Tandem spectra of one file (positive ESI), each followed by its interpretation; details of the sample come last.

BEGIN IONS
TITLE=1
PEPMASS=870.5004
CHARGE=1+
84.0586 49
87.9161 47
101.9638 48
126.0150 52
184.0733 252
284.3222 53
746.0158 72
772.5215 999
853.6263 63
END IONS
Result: Unassigned.

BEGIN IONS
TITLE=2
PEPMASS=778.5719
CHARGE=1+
67.0545 49 C5H7+
81.0699 101 C6H9+
93.0697 41 C7H9+
95.0858 43 C7H11+
107.0860 43 C8H11+
109.1012 33
116.1435 938 C7H18N+
121.1015 55 C9H13+
135.1169 32
184.0735 604 C5H15NO4P+
185.0769 64
186.0786 45
387.2882 256 C25H39O3+
389.3051 999 C25H41O3+
390.2758 207 C20H41NO4P+
475.4049 34
697.7482 36
END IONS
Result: Level 4: C45H81NO7P+.

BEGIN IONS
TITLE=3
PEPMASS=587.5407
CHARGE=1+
55.0546 229 C4H7+
67.0546 313 C5H7+
69.0338 337 C4H5O+
69.0703 360 C5H9+
79.0543 211 C6H7+
81.0700 498 C6H9+
83.0858 276 C6H11+
95.0857 999 C7H11+
109.1016 439 C8H13+
121.1012 311 C9H13+
496.4535 276
549.3895 281
END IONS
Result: Ion formula probably C39H71O3+.

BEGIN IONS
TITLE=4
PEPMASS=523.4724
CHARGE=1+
57.0702 293 C4H9+
71.0858 266 C5H11+
81.0698 71 C6H9+
85.1012 119 C6H13+
95.0857 129 C7H11+
97.1017 63 C7H13+
109.1014 135 C8H13+
123.1172 109 C9H15+
152.0925 63
197.8129 91
239.2373 103 C16H31O+
523.4718 999 precursor
END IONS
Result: Likely formula C33H64O5 ([M+H-H2O]+, ion C33H63O4+).

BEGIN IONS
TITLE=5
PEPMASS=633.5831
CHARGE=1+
50.9835 39
71.0855 74 C5H11+
77.0105 52
79.0181 47 C5H3O+
81.0699 85 C6H9+
83.0852 56 C6H11+
95.0856 228 C7H11+
97.1016 79 C7H13+
109.1014 104 C8H13+
111.1172 58 C8H15+
135.1169 83 C10H15+
236.1363 57
248.7891 52
274.1987 49
293.2856 114
451.4173 52
633.5801 999 precursor
END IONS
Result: Likely formula C41H78O5 ([M+H-H2O]+, ion C41H77O4+). Likely class: Glycerolipids.

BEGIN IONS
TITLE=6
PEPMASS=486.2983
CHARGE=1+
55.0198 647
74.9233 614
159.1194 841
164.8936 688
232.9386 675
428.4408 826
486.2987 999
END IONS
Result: Unassigned.

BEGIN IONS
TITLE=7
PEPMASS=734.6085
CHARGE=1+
184.0735 999 C5H15NO4P+
593.5411 124
734.6021 35 precursor
END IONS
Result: [M+H]+ of PC O-33:0, C41H84NO7P (rule-based lipid annotation). Sum composition; the individual chains are not resolved.

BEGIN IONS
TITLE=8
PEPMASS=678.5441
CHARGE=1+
57.0339 118 C3H5O+
57.0702 257 C4H9+
71.0858 405 C5H11+
85.1012 277 C6H13+
115.0038 60
216.2559 67
222.9995 71
537.5242 999 C35H69O3+
END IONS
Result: Composition C37H77NO7P+; not identified further. Likely class: Glycerophospholipids.

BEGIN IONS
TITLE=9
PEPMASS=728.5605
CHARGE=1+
81.0700 41 C6H9+
83.0856 38
95.0857 50 C7H11+
97.1013 33
121.1013 31
265.2522 32
292.2995 41 C20H38N+
339.2896 999 C21H39O3+
365.3052 38
390.2768 245 C20H41NO4P+
END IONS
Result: Composition C41H79NO7P+; not identified further. Likely class: Glycerophospholipids.

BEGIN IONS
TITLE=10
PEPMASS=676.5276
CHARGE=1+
57.0703 40
95.0857 37
285.2422 174 C17H33O3+
313.2739 999 C19H37O3+
364.2607 304 C18H39NO4P+
388.2394 34
392.2912 32
END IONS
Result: Likely formula C37H74NO7P ([M+H]+, ion C37H75NO7P+).

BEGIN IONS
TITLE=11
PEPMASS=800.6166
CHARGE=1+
184.0735 999 C5H15NO4P+
END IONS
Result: Likely formula C45H86NO8P ([M+H]+, ion C45H87NO8P+). Likely class: Glycerophospholipids.

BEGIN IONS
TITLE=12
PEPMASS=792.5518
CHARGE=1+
71.0858 35
83.0911 42
120.9664 417
130.1588 46 C8H20N+
146.9823 76 C2H5NaO4P+
164.0085 999 C2H8NNaO4P+
184.0736 55
243.2886 44
302.8128 43
304.7185 38
337.2277 38
401.0865 41
609.5167 42
629.5541 417
629.6461 69
651.5319 783 C41H72NaO4+
669.5518 52
733.5104 150
749.5053 246
792.5558 357 precursor
END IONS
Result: Composition C43H80NNaO8P+; not identified further. Likely class: Glycerophospholipids.

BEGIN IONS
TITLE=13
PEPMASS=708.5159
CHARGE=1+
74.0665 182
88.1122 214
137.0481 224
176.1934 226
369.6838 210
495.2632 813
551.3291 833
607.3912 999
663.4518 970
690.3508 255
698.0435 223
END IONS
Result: No confident match or formula.

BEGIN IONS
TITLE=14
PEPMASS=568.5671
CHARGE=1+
111.9682 22
283.2636 41 C18H35O2+
284.2953 162 C18H38NO+
311.2941 147 C20H39O2+
312.3269 38 C20H42NO+
344.2370 29
421.4214 26
568.5671 999 precursor
END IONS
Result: Composition C36H74NO3+; not identified further.

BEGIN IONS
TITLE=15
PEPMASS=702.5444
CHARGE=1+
81.0700 45 C6H9+
83.0856 35
95.0856 41 C7H11+
97.1012 32
121.1012 33
135.1169 36
266.2841 36
279.2682 37
311.2581 98 C19H35O3+
313.2738 100 C19H37O3+
339.2895 999 C21H39O3+
364.2612 234 C18H39NO4P+
END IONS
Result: Likely formula C39H76NO7P ([M+H]+, ion C39H77NO7P+). Likely class: Glycerophospholipids.

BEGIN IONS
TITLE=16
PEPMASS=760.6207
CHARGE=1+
184.0735 999 C5H15NO4P+
185.0770 60
END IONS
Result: Lipid PC O-35:1 (C43H86NO7P, [M+H]+); chains and positions are not fixed.

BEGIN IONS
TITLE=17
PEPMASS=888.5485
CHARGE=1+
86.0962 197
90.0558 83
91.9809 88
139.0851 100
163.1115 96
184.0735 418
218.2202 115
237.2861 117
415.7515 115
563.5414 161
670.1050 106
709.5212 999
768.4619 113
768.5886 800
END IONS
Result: No confident match or formula.

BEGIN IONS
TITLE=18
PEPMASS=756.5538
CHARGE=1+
83.0855 30
93.0700 40
95.0857 79 C7H11+
184.0729 127 C5H15NO4P+
327.2895 273 C20H39O3+
341.3048 301 C21H41O3+
615.5352 999 C40H71O4+
END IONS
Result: Composition C42H79NO8P+; not identified further.

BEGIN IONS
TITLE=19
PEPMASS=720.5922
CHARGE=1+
184.0735 999 C5H15NO4P+
720.5904 30 precursor
END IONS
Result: Lipid PC O-32:0 (C40H82NO7P, [M+H]+); chains and positions are not fixed.

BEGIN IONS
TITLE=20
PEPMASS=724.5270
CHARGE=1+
59.0607 33
61.0768 32
69.0699 55 C5H9+
88.1122 83 C5H14N+
95.0857 55 C7H11+
97.0653 40
120.9664 369
135.1170 43 C10H15+
150.0545 35
164.0085 999 C2H8NNaO4P+
178.0990 36
184.0734 46
279.2692 80 C19H35O+
441.2373 94 C21H39NaO6P+
454.6631 40
561.5219 242 C35H70NaO3+
583.5062 222 C37H68NaO3+
681.4823 942 C37H71NaO7P+ loss of C2H5N
724.5254 540 precursor
END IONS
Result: Likely formula C39H76NO7P ([M+Na]+, ion C39H76NNaO7P+).

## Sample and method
Species: Homo sapiens
Acquired on: Thermo Q Exactive Orbitrap
Study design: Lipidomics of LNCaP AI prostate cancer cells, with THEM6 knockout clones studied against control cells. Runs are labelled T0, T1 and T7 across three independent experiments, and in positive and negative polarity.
Extract: butanol-methanol (1:1)
Material: LNCaP AI cells
Method: positive polarity, reversed-phase C18
Strain: LNCaP AI
Run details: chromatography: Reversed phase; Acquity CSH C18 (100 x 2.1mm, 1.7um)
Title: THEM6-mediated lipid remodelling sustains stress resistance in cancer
